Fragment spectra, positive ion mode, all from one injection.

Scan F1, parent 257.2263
peaks = [(257.2263, 1000, "precursor"), (147.1169, 279, "C11H15+"), (161.1326, 279, "C12H17+ (C7H12 lost)"), (175.1482, 174, "C13H19+ (C6H10 lost)"), (95.0855, 141, "C7H11+"), (109.1012, 131, "C8H13+"), (149.1326, 127, "C11H17+"), (121.1012, 126, "C9H13+"), (135.1168, 115, "C10H15+"), (83.0857, 99, "C6H11+")]
Which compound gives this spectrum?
Ion formula C19H29+; adduct and structure open. Class: Steroids and steroid derivatives. (p = 1.00). Retention 229 s.
Chance of each structure: Androstane-3,17-diol, CC12CCC3C(CCC4CC(O)CCC43C)C1CCC2O as [M+H-2H2O]+ 10%; CC12CCCC1C1CC=C3CC(O)CCC3(C)C1CC2 as [M+H-H2O]+ 9%; CC12CCCC=C1CCC1C2CCC2(C)C(O)CCC12 as [M+H-H2O]+ 9%; other 72%

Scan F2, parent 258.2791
peaks = [(240.2687, 1000, "C16H34N+ (H2O lost)"), (258.2796, 355, "precursor"), (83.0856, 212, "C6H11+"), (69.0703, 208, "C5H9+"), (97.1012, 145, "C7H13+"), (55.0548, 124, "C4H7+"), (71.0859, 51, "C5H11+"), (241.2728, 48), (95.0856, 46, "C7H11+"), (81.0701, 45, "C6H9+")]
Best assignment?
Likely formula C16H35NO ([M+H]+, ion C16H36NO+). (p = 0.96). Retention 248 s.
Chance of each structure for C16H35NO [M+H]+: 1-aminohexadecan-2-ol, CCCCCCCCCCCCCCC(O)CN 22%; CCCCCCCCCCCCC(O)CCCN (in silico) 3%; other 75%

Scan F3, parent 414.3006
peaks = [(414.3013, 1000, "precursor"), (76.0396, 734, "C2H6NO2+"), (339.2688, 499, "C24H35O+ (C2H5NO2 lost)"), (321.2574, 389, "C24H33+ (C2H7NO3 lost)"), (201.1637, 373, "C15H21+"), (158.0815, 316, "C7H12NO3+"), (215.1797, 288, "C16H23+"), (135.1169, 233, "C10H15+"), (147.1169, 233, "C11H15+"), (107.0856, 224, "C8H11+")]
What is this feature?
Ion formula C26H40NO3+; adduct and structure open. (p = 1.00). Retention 228 s.

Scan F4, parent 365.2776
peaks = [(365.2772, 1000, "precursor"), (126.0526, 525, "C4H9NNaO2+"), (307.2712, 482, "C17H36N2NaO+ (C2H2O2 lost)"), (262.2143, 388, "C15H29NNaO+"), (87.0441, 275, "C4H7O2+"), (240.2321, 267, "C15H30NO+"), (319.1440, 167), (301.1302, 148), (95.0856, 74, "C7H11+"), (288.9526, 41)]
Identity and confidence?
[M+Na]+ of C19H38N2O3: Lauramidopropyl betaine, CCCCCCCCCCCC(=O)NCCC[N+](C)(C)CC(=O)[O-], or an isomer much like it. Class: Carboxylic acids and derivatives. (p = 0.90). Retention 256 s.
Chance of each structure for C19H38N2O3 [M+Na]+: Lauramidopropyl betaine, CCCCCCCCCCCC(=O)NCCC[N+](C)(C)CC(=O)[O-] 90%; other 10%

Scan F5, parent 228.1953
peaks = [(95.0856, 1000, "C7H11+"), (175.1485, 621, "C13H19+ (2 H2O + NH3 lost)"), (109.1011, 600, "C8H13+"), (81.0701, 579, "C6H9+"), (83.0858, 472, "C6H11+"), (67.0546, 354, "C5H7+"), (69.0702, 303, "C5H9+"), (97.1010, 299, "C7H13+"), (193.1591, 274, "C13H21O+ (H2O + NH3 lost)"), (119.0858, 272, "C9H11+")]
Identity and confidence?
Ion formula C13H26NO2+; adduct and structure open. Class: Fatty Acyls. (p = 1.00). Retention 241 s.

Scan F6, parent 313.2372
peaks = [(295.2261, 1000, "C18H31O3+ (H2O lost)"), (277.2166, 849, "C18H29O2+ (2 H2O lost)"), (141.1273, 733, "C9H17O+"), (248.9010, 510), (71.0859, 459, "C5H11+"), (95.0856, 424, "C7H11+"), (125.0958, 412, "C8H13O+"), (169.1225, 399, "C10H17O2+"), (81.0700, 379, "C6H9+"), (192.9108, 340)]
What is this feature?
Tentative composition C18H33O4+. (p = 0.72). Retention 248 s.
Chance of each structure for C18H32O4 [M+H]+: CCCCCC(=O)CCCC(=O)CCCCCCCC(=O)O (in silico) 9%; other 91%

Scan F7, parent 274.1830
peaks = [(137.1326, 1000, "C10H17+"), (161.1326, 482, "C12H17+"), (95.0856, 417, "C7H11+"), (179.1431, 413, "C12H19O+ (C2H9NOS lost)"), (81.0701, 400, "C6H9+"), (257.1567, 248, "C14H25O2S+ (NH3 lost)"), (135.1169, 164, "C10H15+"), (119.0854, 134, "C9H11+"), (67.0546, 118, "C5H7+"), (133.1011, 108, "C10H13+")]
Best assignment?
Ion formula C14H28NO2S+; adduct and structure open. (p = 0.96). Retention 239 s.

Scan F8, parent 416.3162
peaks = [(76.0396, 1000, "C2H6NO2+"), (323.2730, 347, "C24H35+ (C2H7NO3 lost)"), (416.3160, 249, "precursor"), (341.2841, 208, "C24H37O+ (C2H5NO2 lost)"), (85.0649, 179, "C5H9O+"), (135.1167, 123, "C10H15+"), (213.1638, 118, "C16H21+"), (81.0700, 110, "C6H9+"), (107.0855, 105, "C8H11+"), (95.0855, 96, "C7H11+")]
Identity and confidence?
Ion formula C26H42NO3+; adduct and structure open. Class: Steroids and steroid derivatives. (p = 1.00). Retention 252 s.

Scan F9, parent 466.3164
peaks = [(412.2846, 1000, "C26H38NO3+ (3 H2O lost)"), (337.2523, 786, "C24H33O+"), (430.2950, 784, "C26H40NO4+ (2 H2O lost)"), (319.2417, 587, "C24H31+"), (76.0396, 568, "C2H6NO2+"), (159.1169, 309, "C12H15+"), (227.1432, 296, "C16H19O+"), (209.1328, 292, "C16H17+"), (158.0815, 266, "C7H12NO3+"), (213.1637, 254, "C16H21+")]
Best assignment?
Level 2: glycocholic acid | C26H43NO6 | [M+H]+ | CC(CCC(=O)NCC(=O)O)C1CCC2C3C(O)CC4CC(O)CCC4(C)C3CC(O)C12C. Retention 229 s.

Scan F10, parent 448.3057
peaks = [(309.2570, 1000, "C23H33+"), (355.2634, 537, "C24H35O2+ (C2H7NO3 lost)"), (145.1012, 454, "C11H13+"), (448.3055, 327, "precursor"), (337.2523, 284, "C24H33O+"), (430.2953, 207, "C26H40NO4+ (H2O lost)"), (149.1325, 186, "C11H17+"), (373.2740, 160, "C24H37O3+ (C2H5NO2 lost)"), (199.1481, 120, "C15H19+"), (215.1797, 112, "C16H23+")]
Best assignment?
Ion formula C26H42NO5+; adduct and structure open. Class: Steroids and steroid derivatives. (p = 1.00). Retention 249 s.

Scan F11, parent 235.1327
peaks = [(235.1320, 1000, "precursor"), (217.1225, 917, "C14H17O2+ (H2O lost)"), (81.0703, 498, "C6H9+"), (121.0650, 464, "C8H9O+"), (189.1276, 448, "C13H17O+ (CH2O2 lost)"), (109.0651, 407, "C7H9O+"), (175.1117, 392, "C12H15O+ (C2H4O2 lost)"), (157.1014, 356, "C12H13+ (C2H6O3 lost)"), (193.9307, 309), (199.1123, 309, "C14H15O+ (2 H2O lost)")]
What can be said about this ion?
Ion formula C14H19O3+; adduct and structure open. (p = 1.00). Retention 240 s.

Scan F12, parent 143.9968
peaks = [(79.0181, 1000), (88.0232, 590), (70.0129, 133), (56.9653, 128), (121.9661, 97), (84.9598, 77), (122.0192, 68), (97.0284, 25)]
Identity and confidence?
No confident match or formula. Retention 258 s.

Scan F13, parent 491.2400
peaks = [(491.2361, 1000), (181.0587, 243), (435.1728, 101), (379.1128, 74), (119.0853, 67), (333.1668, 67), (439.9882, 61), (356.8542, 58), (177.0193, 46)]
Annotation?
Unassigned. Retention 254 s.

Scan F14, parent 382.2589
peaks = [(382.2590, 1000, "precursor"), (161.1326, 265, "C12H17+"), (119.0856, 256, "C9H11+"), (85.0285, 240, "C4H5O2+"), (95.0856, 192, "C7H11+"), (60.0813, 162, "C3H10N+"), (81.0702, 157, "C6H9+"), (93.0700, 129, "C7H9+"), (213.0756, 127, "C10H13O5+"), (91.0543, 124, "C7H7+")]
Identity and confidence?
acylcarnitine; CAR 14:3;O; C21H35NO5; [M+H]+. Only the carbons, unsaturation and extra oxygens of the chain are known. Retention 236 s.

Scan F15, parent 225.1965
peaks = [(225.1964, 1000, "precursor"), (100.1121, 401, "C6H14N+"), (162.0074, 238), (84.9598, 153), (143.9969, 89), (143.1180, 73, "C7H15N2O+ (C6H10 lost)"), (83.0857, 63, "C6H11+"), (61.0401, 42), (185.1012, 36), (101.9499, 29)]
What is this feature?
[M+H]+ of C13H24N2O: Dicyclohexylurea, O=C(NC1CCCCC1)NC1CCCCC1. Class: Organic carbonic acids and derivatives. (p = 0.90). Retention 252 s.
Chance of each structure for C13H24N2O [M+H]+: Dicyclohexylurea, O=C(NC1CCCCC1)NC1CCCCC1 90%; other 10%

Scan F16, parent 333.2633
peaks = [(279.2314, 1000, "C18H31O2+ (3 H2O lost)"), (81.0701, 753, "C6H9+"), (95.0856, 540, "C7H11+"), (67.0546, 494, "C5H7+"), (57.0704, 415, "C4H9+"), (109.1013, 397, "C8H13+"), (113.0961, 306, "C7H13O+"), (85.1014, 278, "C6H13+"), (127.1117, 263, "C8H15O+"), (135.1167, 258, "C10H15+")]
Which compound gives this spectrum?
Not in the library, but it fragments like FA 18:1;O2 offset by +18.0106 = +H2O. 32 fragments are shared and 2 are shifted. That gives C18H37O5+. Suggests water added: a hydrated form, or a less dehydrated ion of the same compound. The formula is firmer than the structure. Retention 264 s.

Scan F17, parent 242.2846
peaks = [(242.2844, 1000, "precursor"), (71.0859, 204, "C5H11+"), (57.0704, 188, "C4H9+"), (85.1012, 73, "C6H13+"), (95.0855, 64), (177.9800, 64), (142.1587, 38, "C9H20N+"), (69.0703, 37, "C5H9+"), (81.0701, 34), (161.1327, 31)]
Best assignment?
Ion formula C16H36N+; adduct and structure open. (p = 1.00). Retention 238 s.

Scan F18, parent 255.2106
peaks = [(255.2107, 1000, "precursor"), (145.1012, 194, "C11H13+"), (159.1169, 149, "C12H15+ (C7H12 lost)"), (147.1168, 129, "C11H15+"), (199.1479, 111, "C15H19+ (C4H8 lost)"), (173.1327, 109, "C13H17+ (C6H10 lost)"), (232.9283, 88), (107.0856, 88, "C8H11+"), (161.1328, 81, "C12H17+ (C7H10 lost)"), (81.0702, 77, "C6H9+")]
Best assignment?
Ion formula C19H27+; adduct and structure open. Class: Steroids and steroid derivatives. (p = 1.00). Retention 235 s.

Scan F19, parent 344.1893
peaks = [(344.1892, 1000, "precursor"), (122.0270, 658, "C3H8NO2S+"), (177.1640, 263, "C13H21+"), (121.1012, 262, "C9H13+"), (240.1960, 236, "C14H26NO2+"), (67.0546, 236, "C5H7+"), (95.0856, 208, "C7H11+"), (81.0700, 207, "C6H9+"), (205.1588, 190, "C14H21O+"), (93.0699, 188, "C7H9+")]
Best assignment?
Ion formula C17H30NO4S+; adduct and structure open. Class: Carboxylic acids and derivatives. (p = 0.93). Retention 237 s.

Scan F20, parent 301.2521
peaks = [(283.2411, 1000, "C21H31+ (H2O lost)"), (301.2519, 773, "precursor"), (121.1010, 260, "C9H13+"), (95.0854, 234, "C7H11+"), (165.0911, 224), (147.1170, 205, "C11H15+"), (173.1324, 196, "C13H17+"), (81.0701, 191, "C6H9+"), (161.1326, 182, "C12H17+"), (135.1169, 166, "C10H15+")]
Best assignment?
Ion formula C21H33O+; adduct and structure open. Class: Steroids and steroid derivatives. (p = 1.00). Retention 258 s.

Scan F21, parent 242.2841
peaks = [(242.2843, 1000, "precursor"), (57.0704, 373, "C4H9+"), (71.0859, 287, "C5H11+"), (85.1013, 189, "C6H13+"), (81.0701, 51), (95.0854, 46), (177.9792, 41), (123.1173, 27), (130.0501, 25), (182.1541, 24)]
Identity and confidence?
Ion formula C16H36N+; adduct and structure open. Class: Organonitrogen compounds. (p = 1.00). Retention 259 s.

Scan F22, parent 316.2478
peaks = [(85.0285, 1000, "C4H5O2+"), (316.2479, 452, "precursor"), (257.1748, 139, "C14H25O4+ (C3H9N lost)"), (179.0702, 120), (60.0812, 94, "C3H10N+"), (71.0858, 49, "C5H11+"), (219.1015, 29), (85.1012, 28, "C6H13+"), (144.1021, 22, "C7H14NO2+")]
What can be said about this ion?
Lipid CAR 10:0 (C17H33NO4, [M+H]+), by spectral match. Branching and the place of the chain on the backbone are not determined. Retention 232 s.

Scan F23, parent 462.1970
peaks = [(209.1173, 1000, "C12H17O3+"), (251.1276, 657, "C14H19O4+"), (269.1379, 206, "C14H21O5+"), (210.1206, 49), (252.1308, 37)]
What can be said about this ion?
Likely formula C20H28O11 ([M+NH4]+, ion C20H32NO11+). (p = 0.99). Retention 232 s.

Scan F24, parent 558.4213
peaks = [(59.0496, 1000, "C3H7O+"), (117.0910, 375, "C6H13O2+"), (175.1329, 149, "C9H19O3+"), (57.0340, 74, "C3H5O+"), (233.1751, 52, "C12H25O4+"), (115.0754, 37), (447.3465, 32), (99.0806, 22)]
What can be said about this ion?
[M+NH4]+ of C27H56O10: PPG (9), CC(O)COC(C)COC(C)COC(C)COC(C)COC(C)COC(C)COC(C)COC(C)CO. Class: Organooxygen compounds. (p = 0.97). Retention 250 s.
Chance of each structure for C27H56O10 [M+NH4]+: PPG (9), CC(O)COC(C)COC(C)COC(C)COC(C)COC(C)COC(C)COC(C)COC(C)CO 97%; other 3%

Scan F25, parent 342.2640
peaks = [(85.0285, 1000, "C4H5O2+"), (342.2640, 426, "precursor"), (60.0812, 113, "C3H10N+"), (283.1899, 93, "C16H27O4+ (C3H9N lost)"), (163.1482, 51, "C12H19+"), (181.1588, 35), (144.1019, 32)]
Best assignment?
acylcarnitine; CAR 12:1; C19H35NO4; [M+H]+. The chain is known only by its carbons and double bonds. Retention 264 s.

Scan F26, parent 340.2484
peaks = [(85.0285, 1000, "C4H5O2+"), (59.0734, 761), (340.2485, 601, "precursor"), (58.0656, 524, "C3H8N+"), (95.0855, 134, "C7H11+"), (81.0700, 103, "C6H9+"), (60.0812, 90, "C3H10N+"), (281.1740, 90, "C16H25O4+ (C3H9N lost)"), (144.1020, 74, "C7H14NO2+"), (179.1432, 56, "C12H19O+")]
Identity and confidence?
[M+H]+ of CAR 12:2, C19H33NO4 (rule-based lipid annotation). Retention 248 s.

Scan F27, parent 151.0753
peaks = [(105.0336, 1000, "C7H5O+ (C2H6O lost)"), (133.0648, 402, "C9H9O+ (H2O lost)"), (128.0193, 264), (123.0805, 243, "C8H11O+ (CO lost)"), (87.0042, 223), (88.0232, 167), (100.0244, 151), (91.0542, 120, "C7H7+ (C2H4O2 lost)"), (105.0699, 112, "C8H9+ (CH2O2 lost)"), (151.0755, 86, "precursor")]
Identity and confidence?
Ion formula C9H11O2+; adduct and structure open. Possibly formed in the source. (p = 0.96). Retention 239 s.

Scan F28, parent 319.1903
peaks = [(165.0911, 1000, "C10H13O2+"), (301.1793, 249, "C19H25O3+ (H2O lost)"), (203.1067, 249, "C13H15O2+"), (283.1694, 208, "C19H23O2+ (2 H2O lost)"), (319.1890, 117, "precursor"), (149.0959, 107, "C10H13O+"), (177.0915, 105, "C11H13O2+"), (189.0909, 63, "C12H13O2+"), (191.1069, 57, "C12H15O2+"), (125.0963, 54, "C8H13O+")]
Annotation?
Ion formula C19H27O4+; adduct and structure open. (p = 1.00). Retention 258 s.

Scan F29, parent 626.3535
peaks = [(414.3005, 1000, "C26H40NO3+"), (339.2686, 237, "C24H35O+"), (76.0396, 204, "C2H6NO2+"), (432.3114, 162, "C26H42NO4+"), (321.2575, 138, "C24H33+"), (215.1793, 107, "C16H23+"), (415.3039, 85), (158.0814, 75, "C7H12NO3+"), (211.1484, 68, "C16H19+"), (135.1170, 65, "C10H15+")]
Identity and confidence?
Likely formula C32H51NO11 ([M+H]+, ion C32H52NO11+). Class: Steroids and steroid derivatives. (p = 0.97). Retention 234 s.
Chance of each structure for C32H51NO11 [M+H]+: Glycochenodeoxycholic acid 3-glucuronide, CC(CCC(=O)NCC(=O)O)C1CCC2C3C(O)CC4CC(OC5OC(C(=O)O)C(O)C(O)C5O)CCC4(C)C3CCC12C 17%; CC(CCC(=O)NCC(=O)O)C1CCC2C3CCC4CC(OC5OC(C(=O)O)C(O)C(O)C5O)CCC4(C)C3CC(O)C12C (in silico) 12%; other 71%

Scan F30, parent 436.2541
peaks = [(207.1745, 1000, "C14H23O+"), (189.1638, 961, "C14H21+"), (97.1013, 293, "C7H13+"), (133.1012, 281, "C10H13+"), (109.1013, 247, "C8H13+"), (123.1168, 221, "C9H15+"), (225.1850, 211, "C14H25O2+"), (69.0703, 200, "C5H9+"), (83.0857, 197, "C6H11+"), (95.0856, 196, "C7H11+")]
Best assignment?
Likely formula C20H34O9 ([M+NH4]+, ion C20H38NO9+). (p = 0.95). Retention 231 s.

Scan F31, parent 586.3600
peaks = [(357.2794, 1000, "C24H37O2+"), (141.0182, 736, "C6H5O4+"), (159.0288, 159, "C6H7O5+"), (339.2687, 150), (135.1159, 120), (321.2572, 78, "C24H33+"), (253.1328, 71), (161.1324, 67, "C12H17+"), (515.2968, 63), (345.1463, 53)]
What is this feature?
Likely formula C30H48O10 ([M+NH4]+, ion C30H52NO10+). Class: Steroids and steroid derivatives. (p = 0.96). Retention 261 s.
Chance of each structure for C30H48O10 [M+NH4]+: hyodeoxycholate 6-O-(beta-glucuronate), CC(CCC(=O)O)C1CCC2C3CC(OC4OC(C(=O)O)C(O)C(O)C4O)C4CC(O)CCC4(C)C3CCC12C 10%; CC(CCC(=O)O)C1CCC2C3C(O)CC4CC(OC5OC(C(=O)O)C(O)C(O)C5O)CCC4(C)C3CCC12C 10%; chenodeoxycholoyl-24-O-(beta-glucuronate), CC(CCC(=O)OC1OC(C(=O)O)C(O)C(O)C1O)C1CCC2C3C(O)CC4CC(O)CCC4(C)C3CCC12C 5%; deoxycholic acid 3-glucuronide, CC(CCC(=O)O)C1CCC2C3CCC4CC(OC5OC(C(=O)O)C(O)C(O)C5O)CCC4(C)C3CC(O)C12C 4%; other 71%

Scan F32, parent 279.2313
peaks = [(81.0700, 1000, "C6H9+"), (95.0856, 968, "C7H11+"), (279.2317, 934, "precursor"), (67.0546, 720, "C5H7+"), (149.0236, 546), (109.1012, 490, "C8H13+"), (57.0704, 395, "C4H9+"), (123.1171, 356, "C9H15+"), (113.0961, 352, "C7H13O+"), (85.1013, 328, "C6H13+")]
Annotation?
Ion formula C18H31O2+; adduct and structure open. Class: Fatty Acyls. (p = 1.00). Retention 264 s.

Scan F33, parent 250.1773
peaks = [(250.1777, 1000, "precursor"), (59.0496, 354, "C3H7O+"), (209.1177, 190), (91.0543, 49, "C7H7+"), (95.0856, 46, "C7H11+"), (117.0698, 36, "C9H9+"), (57.0704, 32, "C4H9+"), (133.1016, 32, "C10H13+"), (121.1013, 31, "C9H13+"), (119.0856, 25, "C9H11+")]
Annotation?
Ion formula C13H25NNaO2+; adduct and structure open. This ion alone may not settle the call. (p = 0.92). Retention 244 s.

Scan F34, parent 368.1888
peaks = [(368.1884, 1000, "precursor"), (132.0114, 821, "C4H6NO2S+"), (308.1679, 383, "C17H26NO2S+ (C2H4O2 lost)"), (116.0706, 283, "C5H10NO2+"), (322.1834, 261, "C18H28NO2S+ (CH2O2 lost)"), (93.0699, 193, "C7H9+"), (91.0542, 189, "C7H7+"), (79.0546, 187, "C6H7+"), (145.1012, 187, "C11H13+"), (192.0330, 177, "C6H10NO4S+")]
What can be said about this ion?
Likely formula C19H29NO4S ([M+H]+, ion C19H30NO4S+). (p = 0.89). Retention 242 s.

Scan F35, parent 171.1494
peaks = [(171.1492, 1000, "precursor"), (89.0710, 795, "C3H9N2O+ (C6H10 lost)"), (88.9527, 616), (72.0447, 551, "C3H6NO+ (C6H13N lost)"), (105.0337, 276), (83.0857, 207, "C6H11+ (C3H8N2O lost)"), (55.0547, 202, "C4H7+"), (106.9632, 176), (148.9772, 167), (100.0757, 145, "C5H10NO+ (C4H9N lost)")]
Identity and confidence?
Ion formula C9H19N2O+; adduct and structure open. (p = 0.96). Retention 255 s.
Chance of each structure for C9H18N2O [M+H]+: 3-Cyclohexyl-1,1-dimethylurea, CN(C)C(=O)NC1CCCCC1 36%; other 64%

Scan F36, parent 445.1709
peaks = [(209.1172, 1000, "C12H17O3+"), (251.1277, 367, "C14H19O4+"), (269.1378, 123, "C14H21O5+"), (210.1200, 51), (252.1302, 22)]
What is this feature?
Likely formula C20H28O11 ([M+H]+, ion C20H29O11+). (p = 0.90). Retention 233 s.
Chance of each structure for C20H28O11 [M+H]+: CCCCCc1oc(CCC(=O)OC2OC(C(=O)O)C(O)C(O)C2O)c(C(=O)O)c1C (in silico) 11%; other 89%

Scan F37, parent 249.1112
peaks = [(165.0546, 1000, "C9H9O3+ (C5H8O lost)"), (207.1015, 982, "C12H15O3+ (C2H2O lost)"), (153.0546, 625, "C8H9O3+ (C6H8O lost)"), (189.0913, 496, "C12H13O2+ (C2H4O2 lost)"), (55.0548, 303, "C4H7+"), (102.0551, 232), (59.0495, 230, "C3H7O+"), (161.0955, 225, "C11H13O+ (C3H4O3 lost)"), (84.0446, 203), (130.0499, 172)]
What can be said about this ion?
Ion formula C14H17O4+; adduct and structure open. (p = 0.99). Retention 256 s.

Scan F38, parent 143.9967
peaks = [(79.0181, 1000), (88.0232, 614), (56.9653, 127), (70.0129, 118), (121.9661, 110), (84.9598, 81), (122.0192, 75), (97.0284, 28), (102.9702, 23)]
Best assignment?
Unknown. Retention 247 s.

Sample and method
Sample origin: Homo sapiens
MS platform: Q Exactive
Method: C18 positive ESI, Q Exactive
Clinical group: healthy
Extract: methanol
Material: urine
Data set: Amerindians UrbanizationGradient
